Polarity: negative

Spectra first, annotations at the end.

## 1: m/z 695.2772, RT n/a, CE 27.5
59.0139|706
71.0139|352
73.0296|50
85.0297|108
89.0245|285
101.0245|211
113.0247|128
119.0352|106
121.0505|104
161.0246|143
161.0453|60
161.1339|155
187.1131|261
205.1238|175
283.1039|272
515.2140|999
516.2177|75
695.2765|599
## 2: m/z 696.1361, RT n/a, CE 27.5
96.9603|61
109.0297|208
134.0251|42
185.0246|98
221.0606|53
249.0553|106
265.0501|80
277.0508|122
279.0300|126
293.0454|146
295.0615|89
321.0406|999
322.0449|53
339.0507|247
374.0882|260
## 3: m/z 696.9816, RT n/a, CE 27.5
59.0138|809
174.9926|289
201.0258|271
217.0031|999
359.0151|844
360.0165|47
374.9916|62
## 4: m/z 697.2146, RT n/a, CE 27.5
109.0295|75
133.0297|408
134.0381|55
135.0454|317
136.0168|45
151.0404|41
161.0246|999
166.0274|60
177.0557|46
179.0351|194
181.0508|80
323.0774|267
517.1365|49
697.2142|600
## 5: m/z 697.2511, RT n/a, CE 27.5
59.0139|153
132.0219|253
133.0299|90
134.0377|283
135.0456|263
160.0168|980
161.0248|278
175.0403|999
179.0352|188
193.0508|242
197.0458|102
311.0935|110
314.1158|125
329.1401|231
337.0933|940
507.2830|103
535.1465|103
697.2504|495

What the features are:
1 (695.2772): Likely formula C30H48O18 ([M-H]-, ion C30H47O18-). (p = 0.78).
Peak formulas, by exact mass: m/z 695.2765 C30H47O18- (precursor); m/z 515.2140 C24H35O12-; m/z 283.1039 C10H19O9-; m/z 205.1238 C13H17O2-; m/z 187.1131 C13H15O-; m/z 161.1339 C12H17-; m/z 161.0453 C6H9O5-; m/z 161.0246 C9H5O3-; m/z 121.0505 C4H9O4-; m/z 119.0352 C4H7O4-; m/z 113.0247 C5H5O3-; m/z 101.0245 C4H5O3-; m/z 89.0245 C3H5O3-; m/z 85.0297 C4H5O2-; m/z 73.0296 C3H5O2-; m/z 71.0139 C3H3O2-; m/z 59.0139 C2H3O2-
2 (696.1361): No annotation.
3 (696.9816): Not annotated.
4 (697.2146): Likely formula C35H38O15 ([M-H]-, ion C35H37O15-). (p = 0.99).
Peak formulas, by exact mass: m/z 697.2142 C35H37O15- (precursor); m/z 517.1365 C25H25O12-; m/z 323.0774 C15H15O8-; m/z 181.0508 C9H9O4-; m/z 179.0351 C9H7O4-; m/z 177.0557 C10H9O3-; m/z 161.0246 C9H5O3-; m/z 151.0404 C8H7O3-; m/z 135.0454 C8H7O2-; m/z 133.0297 C8H5O2-; m/z 109.0295 C6H5O2-
5 (697.2511): Likely formula C36H42O14 ([M-H]-, ion C36H41O14-). Class: Lignan glycosides. (p = 0.97).
Peak formulas, by exact mass: m/z 697.2504 C36H41O14- (precursor); m/z 535.1465 C25H27O13-; m/z 337.0933 C16H17O8-; m/z 329.1401 C19H21O5-; m/z 314.1158 C18H18O5-•; m/z 311.0935 C18H15O5-; m/z 197.0458 C9H9O5-; m/z 193.0508 C10H9O4-; m/z 179.0352 C9H7O4-; m/z 175.0403 C10H7O3-; m/z 161.0248 C9H5O3-; m/z 135.0456 C8H7O2-; m/z 134.0377 C8H6O2-•; m/z 133.0299 C8H5O2-; m/z 59.0139 C2H3O2-
